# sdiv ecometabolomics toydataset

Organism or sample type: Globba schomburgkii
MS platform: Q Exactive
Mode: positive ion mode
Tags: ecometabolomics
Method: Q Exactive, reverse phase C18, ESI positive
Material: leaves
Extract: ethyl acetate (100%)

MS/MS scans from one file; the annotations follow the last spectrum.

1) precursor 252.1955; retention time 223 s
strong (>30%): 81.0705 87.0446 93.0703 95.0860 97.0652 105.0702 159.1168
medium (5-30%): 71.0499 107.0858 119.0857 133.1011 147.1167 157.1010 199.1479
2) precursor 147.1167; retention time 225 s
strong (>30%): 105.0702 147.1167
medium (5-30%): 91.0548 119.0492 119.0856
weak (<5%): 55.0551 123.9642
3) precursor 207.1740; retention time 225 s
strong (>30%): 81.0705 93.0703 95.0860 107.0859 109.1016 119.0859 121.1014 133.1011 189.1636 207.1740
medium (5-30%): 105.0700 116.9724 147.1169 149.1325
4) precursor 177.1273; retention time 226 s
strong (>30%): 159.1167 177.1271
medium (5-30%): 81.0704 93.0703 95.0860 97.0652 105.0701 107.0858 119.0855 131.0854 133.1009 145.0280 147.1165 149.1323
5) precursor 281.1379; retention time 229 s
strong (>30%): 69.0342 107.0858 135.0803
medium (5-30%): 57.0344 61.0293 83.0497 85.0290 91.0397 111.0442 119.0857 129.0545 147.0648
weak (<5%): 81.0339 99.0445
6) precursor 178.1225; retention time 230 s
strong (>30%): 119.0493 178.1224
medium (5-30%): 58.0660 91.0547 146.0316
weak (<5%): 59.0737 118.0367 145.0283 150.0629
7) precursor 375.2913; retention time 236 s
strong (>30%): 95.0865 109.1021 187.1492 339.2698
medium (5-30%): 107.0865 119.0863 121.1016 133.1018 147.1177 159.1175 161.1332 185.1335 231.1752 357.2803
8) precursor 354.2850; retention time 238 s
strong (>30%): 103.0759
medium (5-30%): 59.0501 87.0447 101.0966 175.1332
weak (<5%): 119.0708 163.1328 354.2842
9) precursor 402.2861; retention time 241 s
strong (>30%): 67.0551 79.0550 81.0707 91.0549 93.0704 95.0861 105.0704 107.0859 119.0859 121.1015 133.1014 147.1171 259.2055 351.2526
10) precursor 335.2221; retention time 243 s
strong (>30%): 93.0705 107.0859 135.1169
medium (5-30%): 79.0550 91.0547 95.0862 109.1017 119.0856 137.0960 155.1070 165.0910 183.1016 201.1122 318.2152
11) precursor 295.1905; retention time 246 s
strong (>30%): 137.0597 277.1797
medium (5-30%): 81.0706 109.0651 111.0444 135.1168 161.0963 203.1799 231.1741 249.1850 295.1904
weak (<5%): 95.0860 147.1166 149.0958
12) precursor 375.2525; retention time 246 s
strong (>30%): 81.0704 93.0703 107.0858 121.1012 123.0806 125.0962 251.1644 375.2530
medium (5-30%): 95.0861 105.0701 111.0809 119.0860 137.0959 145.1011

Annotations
1 (252.1955): Composition C15H26NO2+; not identified further.
Assigned peaks: 199.1479 C15H19+ (loss of 2 H2O + NH3); 159.1168 C12H15+ (loss of C3H11NO2); 157.1010 C12H13+ (loss of C3H13NO2); 147.1167 C11H15+ (loss of C4H11NO2); 133.1011 C10H13+ (loss of C5H13NO2); 119.0857 C9H11+ (loss of C6H15NO2); 107.0858 C8H11+ (loss of C7H15NO2); 105.0702 C8H9+ (loss of C7H17NO2); 97.0652 C6H9O+ (loss of C9H17NO); 95.0860 C7H11+ (loss of C8H15NO2); 93.0703 C7H9+ (loss of C8H17NO2); 87.0446 C4H7O2+ (loss of C11H19N); 81.0705 C6H9+ (loss of C9H17NO2); 71.0499 C4H7O+ (loss of C11H19NO)
2 (147.1167): Composition C11H15+; not identified further.
Assigned peaks: 147.1167 C11H15+ (precursor); 119.0856 C9H11+ (loss of C2H4); 105.0702 C8H9+ (loss of C3H6); 91.0548 C7H7+ (loss of C4H8)
3 (207.1740): Composition C14H23O+; not identified further.
Assigned peaks: 207.1740 C14H23O+ (precursor); 189.1636 C14H21+ (loss of H2O); 149.1325 C11H17+ (loss of C3H6O); 147.1169 C11H15+ (loss of C3H8O); 133.1011 C10H13+ (loss of C4H10O); 121.1014 C9H13+ (loss of C5H10O); 119.0859 C9H11+ (loss of C5H12O); 109.1016 C8H13+ (loss of C6H10O); 107.0859 C8H11+ (loss of C6H12O); 105.0700 C8H9+ (loss of C6H14O); 95.0860 C7H11+ (loss of C7H12O); 93.0703 C7H9+ (loss of C7H14O); 81.0705 C6H9+ (loss of C8H14O)
4 (177.1273): Composition C12H17O+; not identified further.
Assigned peaks: 177.1271 C12H17O+ (precursor); 159.1167 C12H15+ (loss of H2O); 149.1323 C11H17+ (loss of CO); 147.1165 C11H15+ (loss of CH2O); 133.1009 C10H13+ (loss of C2H4O); 131.0854 C10H11+ (loss of C2H6O); 119.0855 C9H11+ (loss of C3H6O); 107.0858 C8H11+ (loss of C4H6O); 105.0701 C8H9+ (loss of C4H8O); 97.0652 C6H9O+ (loss of C6H8); 95.0860 C7H11+ (loss of C5H6O); 93.0703 C7H9+ (loss of C5H8O); 81.0704 C6H9+ (loss of C6H8O)
5 (281.1379): Composition C15H21O5+; not identified further.
Assigned peaks: 147.0648 C6H11O4+ (loss of C9H10O); 135.0803 C9H11O+ (loss of C6H10O4); 129.0545 C6H9O3+ (loss of C9H12O2); 119.0857 C9H11+ (loss of C6H10O5); 111.0442 C6H7O2+ (loss of C9H14O3); 107.0858 C8H11+ (loss of C7H10O5); 99.0445 C5H7O2+ (loss of C10H14O3); 91.0397 C3H7O3+ (loss of C12H14O2); 85.0290 C4H5O2+ (loss of C11H16O3); 83.0497 C5H7O+ (loss of C10H14O4); 81.0339 C5H5O+; 69.0342 C4H5O+; 61.0293 C2H5O2+; 57.0344 C3H5O+
Possible structures for C15H22O6 [M+H-H2O]+ (probability): Cc1ccc(C2OC(CO)C(O)C(C(O)CO)O2)cc1C: 27%; Cc1ccc(C2OCC(O)C(C(O)C(O)CO)O2)cc1C: 9%; Cc1ccc(C2OCC(O)C(C(O)C(O)CO)O2)c(C)c1: 7%; none of these: 57%
6 (178.1225): Composition C11H16NO+; not identified further.
Assigned peaks: 178.1224 C11H16NO+ (precursor); 119.0493 C8H7O+ (loss of C3H9N); 91.0547 C7H7+ (loss of C4H9NO); 58.0660 C3H8N+ (loss of C8H8O)
Possible structures for C11H16NO [M]+ (probability): (3-formylphenyl)methyl-trimethylazanium, C[N+](C)(C)Cc1cccc(C=O)c1: 34%; (2-formylphenyl)methyl-trimethylazanium, C[N+](C)(C)Cc1ccccc1C=O: 27%; trimethyl(phenacyl)azanium, C[N+](C)(C)CC(=O)c1ccccc1: 16%; (4-formylphenyl)methyl-trimethylazanium, C[N+](C)(C)Cc1ccc(C=O)cc1: 4%; none of these: 19%
7 (375.2913): Composition C24H39O3+; not identified further. Likely class: Steroids and steroid derivatives.
Assigned peaks: 357.2803 C24H37O2+ (loss of H2O); 339.2698 C24H35O+ (loss of 2 H2O); 231.1752 C16H23O+ (loss of C8H16O2); 187.1492 C14H19+ (loss of C10H20O3); 185.1335 C14H17+ (loss of C10H22O3); 161.1332 C12H17+; 159.1175 C12H15+; 147.1177 C11H15+; 133.1018 C10H13+; 121.1016 C9H13+; 119.0863 C9H11+; 109.1021 C8H13+; 107.0865 C8H11+; 95.0865 C7H11+
8 (354.2850): C17H40NO6+; most likely C17H36O6 as [M+NH4]+. No structure assigned. Likely class: Organooxygen compounds.
Assigned peaks: 354.2842 C17H40NO6+ (precursor); 175.1332 C9H19O3+ (loss of C8H21NO3); 103.0759 C5H11O2+; 101.0966 C6H13O+; 87.0447 C4H7O2+; 59.0501 C3H7O+
Possible structures for C17H36O6 [M+NH4]+ (probability): CCCCOCCOCCOCOCCOCCOCCCC: 42%; none of these: 58%
9 (402.2861): C21H40NO6+; most likely C21H36O6 as [M+NH4]+. No structure assigned.
Assigned peaks: 259.2055 C18H27O+ (loss of C3H13NO5); 147.1171 C11H15+; 133.1014 C10H13+; 121.1015 C9H13+; 119.0859 C9H11+; 107.0859 C8H11+; 105.0704 C8H9+; 95.0861 C7H11+; 93.0704 C7H9+; 91.0549 C7H7+; 81.0707 C6H9+; 79.0550 C6H7+; 67.0551 C5H7+
10 (335.2221): C20H31O4+; most likely C20H30O4 as [M+H]+. No structure assigned.
Assigned peaks: 201.1122 C10H17O4+ (loss of C10H14); 183.1016 C10H15O3+ (loss of C10H16O); 165.0910 C10H13O2+ (loss of C10H18O2); 155.1070 C9H15O2+ (loss of C11H16O2); 137.0960 C9H13O+ (loss of C11H18O3); 135.1169 C10H15+; 119.0856 C9H11+; 109.1017 C8H13+; 107.0859 C8H11+; 95.0862 C7H11+; 93.0705 C7H9+; 91.0547 C7H7+; 79.0550 C6H7+
11 (295.1905): C17H27O4+; most likely C17H26O4 as [M+H]+. No structure assigned.
Assigned peaks: 295.1904 C17H27O4+ (precursor); 277.1797 C17H25O3+ (loss of H2O); 249.1850 C16H25O2+ (loss of CH2O2); 231.1741 C16H23O+ (loss of CH2O2 + H2O); 203.1799 C15H23+ (loss of C2H4O4); 161.0963 C11H13O+ (loss of C6H14O3); 147.1166 C11H15+ (loss of C6H12O4); 137.0597 C8H9O2+ (loss of C9H18O2); 135.1168 C10H15+ (loss of C7H12O4); 111.0444 C6H7O2+ (loss of C11H20O2); 109.0651 C7H9O+ (loss of C10H18O3); 81.0706 C6H9+
12 (375.2525): Level 3: related to the [M+H]+ ion of 7-ethenyl-1,4a,7-trimethyl-6-oxo-2,3,4,8,8a,9,10,10a-octahydrophenanthrene-1-carboxylic acid, C=CC1(C)CC2CCC3C(C)(C(=O)O)CCCC3(C)C2=CC1=O, with +C3H6O (+58.0419 Da). Formula C23H34O4, [M+H]+. The scaffold is a hypothesis.
Assigned peaks: 375.2530 C23H35O4+ (precursor); 145.1011 C11H13+; 137.0959 C9H13O+; 125.0962 C8H13O+; 123.0806 C8H11O+; 121.1012 C9H13+; 119.0860 C9H11+; 107.0858 C8H11+; 105.0701 C8H9+; 95.0861 C7H11+; 93.0703 C7H9+; 81.0704 C6H9+
